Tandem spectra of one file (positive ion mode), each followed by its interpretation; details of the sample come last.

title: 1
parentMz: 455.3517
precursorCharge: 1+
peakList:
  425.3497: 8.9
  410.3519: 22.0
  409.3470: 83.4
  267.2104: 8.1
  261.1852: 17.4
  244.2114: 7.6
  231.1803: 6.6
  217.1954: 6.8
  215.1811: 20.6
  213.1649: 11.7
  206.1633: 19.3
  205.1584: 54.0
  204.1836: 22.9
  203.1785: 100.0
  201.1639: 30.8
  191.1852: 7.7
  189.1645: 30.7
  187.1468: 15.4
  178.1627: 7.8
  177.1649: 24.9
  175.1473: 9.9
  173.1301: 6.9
Composition C30H47O3+; not identified further. Class: Prenol lipids. Retention 6.7 min.
Peak formulas, by exact mass: 409.3470 = C29H45O+ (CH2O2 lost); 267.2104 = C20H27+ (C10H20O3 lost); 261.1852 = C17H25O2+ (C13H22O lost); 217.1954 = C16H25+; 205.1584 = C14H21O+; 203.1785 = C15H23+; 201.1639 = C15H21+; 189.1645 = C14H21+; 175.1473 = C13H19+

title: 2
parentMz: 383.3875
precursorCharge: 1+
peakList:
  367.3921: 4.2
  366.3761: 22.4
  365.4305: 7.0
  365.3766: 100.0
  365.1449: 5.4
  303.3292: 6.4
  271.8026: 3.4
Composition C25H51O2+; not identified further. Retention 10.2 min.
Possible structures for C25H50O2 [M+H]+ (probability): Pentacosanoic acid, CCCCCCCCCCCCCCCCCCCCCCCCC(=O)O, p=0.25; something else, p=0.75
Peak formulas, by exact mass: 365.3766 = C25H49O+ (H2O lost)

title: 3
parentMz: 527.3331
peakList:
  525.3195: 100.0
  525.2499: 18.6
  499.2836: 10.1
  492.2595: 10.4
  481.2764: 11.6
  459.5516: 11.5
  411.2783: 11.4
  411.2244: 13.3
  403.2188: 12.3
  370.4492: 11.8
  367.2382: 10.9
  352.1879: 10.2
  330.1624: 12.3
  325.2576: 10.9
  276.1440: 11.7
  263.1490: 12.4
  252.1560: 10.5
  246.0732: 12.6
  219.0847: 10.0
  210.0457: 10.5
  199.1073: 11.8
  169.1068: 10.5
No annotation. Retention 5.2 min.

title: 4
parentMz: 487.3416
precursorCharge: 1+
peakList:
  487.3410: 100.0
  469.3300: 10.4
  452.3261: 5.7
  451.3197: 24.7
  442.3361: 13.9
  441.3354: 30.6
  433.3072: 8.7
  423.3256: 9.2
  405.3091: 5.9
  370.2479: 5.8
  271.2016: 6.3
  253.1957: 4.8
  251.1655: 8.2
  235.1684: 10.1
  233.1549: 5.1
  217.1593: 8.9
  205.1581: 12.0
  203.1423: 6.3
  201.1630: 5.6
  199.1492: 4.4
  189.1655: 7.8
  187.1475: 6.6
Composition C30H47O5+; not identified further. Class: Prenol lipids. Retention 5.9 min.
Possible structures (probability): 1,2,3,19-Tetrahydroxyurs-12-en-28-oic acid, CC1CCC2(C(=O)O)CCC3(C)C(=CCC4C5(C)C(O)C(O)C(O)C(C)(C)C5CCC43C)C2C1(C)O as [M+H-H2O]+, p=0.19; 2alpha,19alpha-Dihydroxy-3-oxo-urs-12-en-28-oic acid, CC1CCC2(C(=O)O)CCC3(C)C(=CCC4C5(C)CC(O)C(=O)C(C)(C)C5CCC43C)C2C1(C)O as [M+H]+, p=0.05; 2-Oxopomolic acid, CC1CCC2(C(=O)O)CCC3(C)C(=CCC4C5(C)CC(=O)C(O)C(C)(C)C5CCC43C)C2C1(C)O as [M+H]+, p=0.03; something else, p=0.73
Peak formulas, by exact mass: 487.3410 = C30H47O5+ precursor; 469.3300 = C30H45O4+ (H2O lost); 452.3261 = C30H44O3+•; 451.3197 = C30H43O3+ (2 H2O lost); 441.3354 = C29H45O3+ (CH2O2 lost); 423.3256 = C29H43O2+ (CH2O2 + H2O lost); 253.1957 = C19H25+; 235.1684 = C15H23O2+; 217.1593 = C15H21O+; 205.1581 = C14H21O+; 203.1423 = C14H19O+; 201.1630 = C15H21+; 187.1475 = C14H19+

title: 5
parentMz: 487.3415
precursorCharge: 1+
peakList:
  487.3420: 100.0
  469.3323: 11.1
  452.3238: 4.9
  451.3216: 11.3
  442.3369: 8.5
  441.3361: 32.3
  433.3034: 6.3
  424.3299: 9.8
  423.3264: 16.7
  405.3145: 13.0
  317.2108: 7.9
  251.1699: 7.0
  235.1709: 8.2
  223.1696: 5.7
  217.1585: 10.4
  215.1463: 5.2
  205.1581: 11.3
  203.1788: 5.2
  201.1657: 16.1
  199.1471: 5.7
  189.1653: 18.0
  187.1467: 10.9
Ion C30H47O5+, likely [M+H]+ of C30H46O5; structure open. Class: Prenol lipids. Retention 5.8 min.
Peak formulas, by exact mass: 487.3420 = C30H47O5+ precursor; 469.3323 = C30H45O4+ (H2O lost); 451.3216 = C30H43O3+ (2 H2O lost); 441.3361 = C29H45O3+ (CH2O2 lost); 423.3264 = C29H43O2+ (CH2O2 + H2O lost); 405.3145 = C29H41O+ (CH6O4 lost); 317.2108 = C20H29O3+ (C10H18O2 lost); 223.1696 = C14H23O2+; 217.1585 = C15H21O+; 205.1581 = C14H21O+; 203.1788 = C15H23+; 199.1471 = C15H19+

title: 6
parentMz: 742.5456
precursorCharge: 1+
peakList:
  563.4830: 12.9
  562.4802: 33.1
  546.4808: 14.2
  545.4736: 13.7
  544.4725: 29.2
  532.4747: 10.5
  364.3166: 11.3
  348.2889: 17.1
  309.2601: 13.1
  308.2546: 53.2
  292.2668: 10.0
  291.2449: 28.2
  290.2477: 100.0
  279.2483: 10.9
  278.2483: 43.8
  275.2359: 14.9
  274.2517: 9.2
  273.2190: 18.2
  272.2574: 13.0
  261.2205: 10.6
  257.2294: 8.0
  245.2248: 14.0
[M+H]+ of HexCer 35:3;O4, C41H75NO10. Retention 9.0 min.
Peak formulas, by exact mass: 546.4808 = C39H62O+•; 544.4725 = C35H62NO3+ (C6H14O7 lost); 348.2889 = C22H38NO2+; 290.2477 = C19H32NO+; 278.2483 = C18H32NO+; 275.2359 = C19H31O+; 274.2517 = C19H32N+; 272.2574 = C16H34NO2+; 261.2205 = C18H29O+

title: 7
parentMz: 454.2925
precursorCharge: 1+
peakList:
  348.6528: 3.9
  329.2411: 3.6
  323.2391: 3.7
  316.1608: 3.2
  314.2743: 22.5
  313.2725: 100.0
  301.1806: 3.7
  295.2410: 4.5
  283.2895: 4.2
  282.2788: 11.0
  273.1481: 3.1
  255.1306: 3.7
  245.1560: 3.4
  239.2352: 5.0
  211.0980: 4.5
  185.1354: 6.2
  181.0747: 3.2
Lipid: LPE 16:0 (C21H44NO7P, [M+H]+). Retention 6.5 min.
Peak formulas, by exact mass: 313.2725 = C19H37O3+ (C2H8NO4P lost); 282.2788 = C18H36NO+ (C3H9O6P lost)

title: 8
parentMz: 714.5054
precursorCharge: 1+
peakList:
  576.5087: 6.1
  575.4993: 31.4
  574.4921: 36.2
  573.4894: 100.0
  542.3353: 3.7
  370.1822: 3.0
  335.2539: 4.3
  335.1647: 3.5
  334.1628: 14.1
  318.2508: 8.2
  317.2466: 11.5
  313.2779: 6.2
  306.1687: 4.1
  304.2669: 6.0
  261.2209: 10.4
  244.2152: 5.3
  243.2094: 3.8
Fragments are those of a phosphatidylethanolamine. Mass fits PE 34:3, C39H72NO8P, as [M+H]+. Retention 9.0 min.
Peak formulas, by exact mass: 573.4894 = C37H65O4+ (C2H8NO4P lost); 334.1628 = C11H29NO8P+; 317.2466 = C21H33O2+; 306.1687 = C17H24NO4+; 261.2209 = C18H29O+

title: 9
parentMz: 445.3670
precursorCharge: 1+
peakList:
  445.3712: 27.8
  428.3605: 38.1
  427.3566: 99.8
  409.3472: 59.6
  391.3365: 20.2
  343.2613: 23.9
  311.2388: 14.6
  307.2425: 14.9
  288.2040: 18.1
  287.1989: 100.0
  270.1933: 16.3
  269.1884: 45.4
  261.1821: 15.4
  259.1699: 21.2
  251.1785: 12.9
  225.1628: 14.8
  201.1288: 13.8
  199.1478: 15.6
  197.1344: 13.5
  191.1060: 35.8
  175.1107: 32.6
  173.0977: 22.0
Ion C29H49O3+, likely [M+H]+ of C29H48O3; structure open. Class: Steroids and steroid derivatives. Retention 7.2 min.
Peak formulas, by exact mass: 445.3712 = C29H49O3+ precursor; 427.3566 = C29H47O2+ (H2O lost); 409.3472 = C29H45O+ (2 H2O lost); 391.3365 = C29H43+ (3 H2O lost); 343.2613 = C23H35O2+ (C6H14O lost); 287.1989 = C19H27O2+ (C10H22O lost); 259.1699 = C17H23O2+ (C12H26O lost); 225.1628 = C17H21+; 199.1478 = C15H19+; 191.1060 = C12H15O2+; 175.1107 = C12H15O+

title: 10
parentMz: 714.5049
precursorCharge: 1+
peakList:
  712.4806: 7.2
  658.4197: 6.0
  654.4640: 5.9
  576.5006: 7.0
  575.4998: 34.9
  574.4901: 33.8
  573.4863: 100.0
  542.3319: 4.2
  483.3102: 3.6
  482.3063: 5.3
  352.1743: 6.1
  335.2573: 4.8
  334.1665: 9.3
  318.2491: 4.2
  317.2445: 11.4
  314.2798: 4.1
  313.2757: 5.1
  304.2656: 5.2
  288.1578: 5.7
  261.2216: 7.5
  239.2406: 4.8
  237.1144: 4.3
[M+H]+ of PE 34:3, C39H72NO8P (rule-based lipid annotation). Retention 9.0 min.
Peak formulas, by exact mass: 573.4863 = C37H65O4+ (C2H8NO4P lost); 335.2573 = C21H35O3+; 261.2216 = C18H29O+

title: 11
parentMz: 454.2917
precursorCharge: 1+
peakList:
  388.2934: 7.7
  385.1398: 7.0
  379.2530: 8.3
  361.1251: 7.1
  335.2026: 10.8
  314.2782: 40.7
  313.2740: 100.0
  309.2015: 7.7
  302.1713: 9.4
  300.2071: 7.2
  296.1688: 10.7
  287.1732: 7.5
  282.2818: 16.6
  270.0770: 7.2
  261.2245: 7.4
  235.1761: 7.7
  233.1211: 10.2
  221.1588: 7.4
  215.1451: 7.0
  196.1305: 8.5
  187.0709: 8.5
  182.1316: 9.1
LPE 16:0, C21H44NO7P, [M+H]+; lysophosphatidylethanolamine by its class-specific fragments. Retention 6.5 min.
Peak formulas, by exact mass: 313.2740 = C19H37O3+ (C2H8NO4P lost); 302.1713 = C11H29NO6P+ (C10H16O lost)

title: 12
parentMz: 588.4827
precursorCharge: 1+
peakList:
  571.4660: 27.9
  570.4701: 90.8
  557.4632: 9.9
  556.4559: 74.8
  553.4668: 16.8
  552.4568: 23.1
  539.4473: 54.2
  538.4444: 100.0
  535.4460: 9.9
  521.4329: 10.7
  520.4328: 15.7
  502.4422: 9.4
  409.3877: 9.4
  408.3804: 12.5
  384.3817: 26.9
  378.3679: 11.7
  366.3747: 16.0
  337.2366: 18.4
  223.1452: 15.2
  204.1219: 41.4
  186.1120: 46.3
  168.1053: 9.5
Ion C33H66NO7+, likely [M+H]+ of C33H65NO7; structure open. Retention 9.4 min.
Peak formulas, by exact mass: 570.4701 = C33H64NO6+ (H2O lost); 556.4559 = C32H62NO6+ (CH4O lost); 538.4444 = C32H60NO5+ (CH6O2 lost); 384.3817 = C24H50NO2+; 204.1219 = C9H18NO4+; 186.1120 = C9H16NO3+

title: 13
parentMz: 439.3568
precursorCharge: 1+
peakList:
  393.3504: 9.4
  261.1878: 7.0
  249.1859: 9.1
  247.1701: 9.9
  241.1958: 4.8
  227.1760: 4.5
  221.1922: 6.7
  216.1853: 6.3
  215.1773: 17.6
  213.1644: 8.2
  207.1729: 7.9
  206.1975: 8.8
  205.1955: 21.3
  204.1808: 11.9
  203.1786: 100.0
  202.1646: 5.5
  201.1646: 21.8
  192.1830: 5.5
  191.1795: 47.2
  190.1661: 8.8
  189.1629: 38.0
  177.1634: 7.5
Composition C30H47O2+; not identified further. Class: Prenol lipids. Retention 7.9 min.
Peak formulas, by exact mass: 393.3504 = C29H45+ (CH2O2 lost); 249.1859 = C16H25O2+ (C14H22 lost); 247.1701 = C16H23O2+ (C14H24 lost); 241.1958 = C18H25+ (C12H22O2 lost); 213.1644 = C16H21+; 205.1955 = C15H25+; 203.1786 = C15H23+; 191.1795 = C14H23+; 189.1629 = C14H21+; 177.1634 = C13H21+

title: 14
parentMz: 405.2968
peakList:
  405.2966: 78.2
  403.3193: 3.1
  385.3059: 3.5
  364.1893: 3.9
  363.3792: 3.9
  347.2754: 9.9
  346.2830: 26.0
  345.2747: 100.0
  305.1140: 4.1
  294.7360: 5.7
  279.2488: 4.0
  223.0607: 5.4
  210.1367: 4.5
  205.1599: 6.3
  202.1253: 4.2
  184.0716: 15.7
Unassigned. Retention 8.3 min.

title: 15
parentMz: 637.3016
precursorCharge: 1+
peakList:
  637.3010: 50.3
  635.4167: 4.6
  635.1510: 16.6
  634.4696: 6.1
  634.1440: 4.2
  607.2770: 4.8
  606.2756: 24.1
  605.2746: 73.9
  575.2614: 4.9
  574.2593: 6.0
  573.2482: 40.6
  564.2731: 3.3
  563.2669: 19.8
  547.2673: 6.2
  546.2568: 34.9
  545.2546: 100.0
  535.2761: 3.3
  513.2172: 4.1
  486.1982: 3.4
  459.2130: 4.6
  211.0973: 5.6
Ion C37H41N4O6+, likely [M+H]+ of C37H40N4O6; structure open. Class: Tetrapyrroles and derivatives. Retention 9.1 min.
Possible structures for C37H40N4O6 [M+H]+ (probability): C=Cc1c(C)c2cc3[nH]c(cc4nc(c(CC(=O)OC)c5nc(cc1[nH]2)C(C)=C5C(=O)OC)C(CCC(=O)OC)C4C)c(C)c3C=C, p=0.33; C=Cc1cc2cc3[nH]c(cc4nc(cc5nc(cc1[nH]2)C(C)=C5CCC(=O)OC)C(CCC(=O)OC)=C4C)c(C)c3CCC(=O)OC, p=0.03; something else, p=0.64
Peak formulas, by exact mass: 637.3010 = C37H41N4O6+ precursor; 605.2746 = C36H37N4O5+ (CH4O lost); 573.2482 = C35H33N4O4+ (C2H8O2 lost); 563.2669 = C34H35N4O4+ (C3H6O2 lost); 545.2546 = C34H33N4O3+ (C3H8O3 lost); 513.2172 = C34H29N2O3+ (C3H12N2O3 lost)

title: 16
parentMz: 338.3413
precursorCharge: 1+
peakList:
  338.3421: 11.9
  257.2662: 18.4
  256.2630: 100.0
Composition C22H44NO+; not identified further. Retention 9.1 min.
Possible structures for C22H43NO [M+H]+ (probability): N-cyclohexylhexadecanamide, CCCCCCCCCCCCCCCC(=O)NC1CCCCC1, p=0.26; something else, p=0.74
Peak formulas, by exact mass: 338.3421 = C22H44NO+ precursor; 256.2630 = C16H34NO+ (C6H10 lost)

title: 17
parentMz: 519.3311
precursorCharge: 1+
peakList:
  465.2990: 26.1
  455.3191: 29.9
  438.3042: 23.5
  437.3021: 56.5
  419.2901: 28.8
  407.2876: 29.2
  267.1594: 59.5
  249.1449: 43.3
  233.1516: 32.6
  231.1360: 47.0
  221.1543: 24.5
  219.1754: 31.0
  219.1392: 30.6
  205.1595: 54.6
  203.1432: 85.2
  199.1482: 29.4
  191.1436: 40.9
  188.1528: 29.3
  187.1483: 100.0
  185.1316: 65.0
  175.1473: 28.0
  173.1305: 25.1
Composition C30H47O7+; not identified further. Retention 4.9 min.
Possible structures for C30H46O7 [M+H]+ (probability): Presenegenin, CC1(C)CCC2(C(=O)O)CCC3(CO)C(=CCC4C5(C)CC(O)C(O)C(C)(C(=O)O)C5CCC43C)C2C1, p=0.18; Corosin, CC1CCC2(C(=O)O)CCC3(C)C(=CCC4C5(C)CC(O)C(O)C(C)(C(=O)O)C5CCC43C)C2C1(C)O, p=0.06; CC1(C)CCC2(C(=O)O)CCC3(C)C(=CCC4C5(C)CC(O)C(O)C(C)(C(=O)O)C5CCC43C)C2C1O, p=0.06; something else, p=0.70
Peak formulas, by exact mass: 465.2990 = C30H41O4+ (3 H2O lost); 267.1594 = C15H23O4+; 221.1543 = C14H21O2+; 205.1595 = C14H21O+; 203.1432 = C14H19O+; 199.1482 = C15H19+; 191.1436 = C13H19O+; 187.1483 = C14H19+; 185.1316 = C14H17+; 175.1473 = C13H19+

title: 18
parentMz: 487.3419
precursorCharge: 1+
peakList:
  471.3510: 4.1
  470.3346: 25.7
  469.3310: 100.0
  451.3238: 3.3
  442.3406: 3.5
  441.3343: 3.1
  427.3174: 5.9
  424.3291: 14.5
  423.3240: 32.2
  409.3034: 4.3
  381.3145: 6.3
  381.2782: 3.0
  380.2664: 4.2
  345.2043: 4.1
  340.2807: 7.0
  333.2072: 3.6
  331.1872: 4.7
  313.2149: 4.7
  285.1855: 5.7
Ion C30H47O5+, likely [M+H]+ of C30H46O5; structure open. Retention 7.8 min.
Peak formulas, by exact mass: 469.3310 = C30H45O4+ (H2O lost); 423.3240 = C29H43O2+ (CH2O2 + H2O lost); 381.3145 = C27H41O+ (C3H6O4 lost); 345.2043 = C21H29O4+ (C9H18O lost); 313.2149 = C21H29O2+ (C9H18O3 lost); 285.1855 = C19H25O2+

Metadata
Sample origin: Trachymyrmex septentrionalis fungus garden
MS platform: maXis
Method: C18 reversed phase, ESI, maXis Q-TOF
Material: fungus garden
Extract: dichloromethane/methanol
Data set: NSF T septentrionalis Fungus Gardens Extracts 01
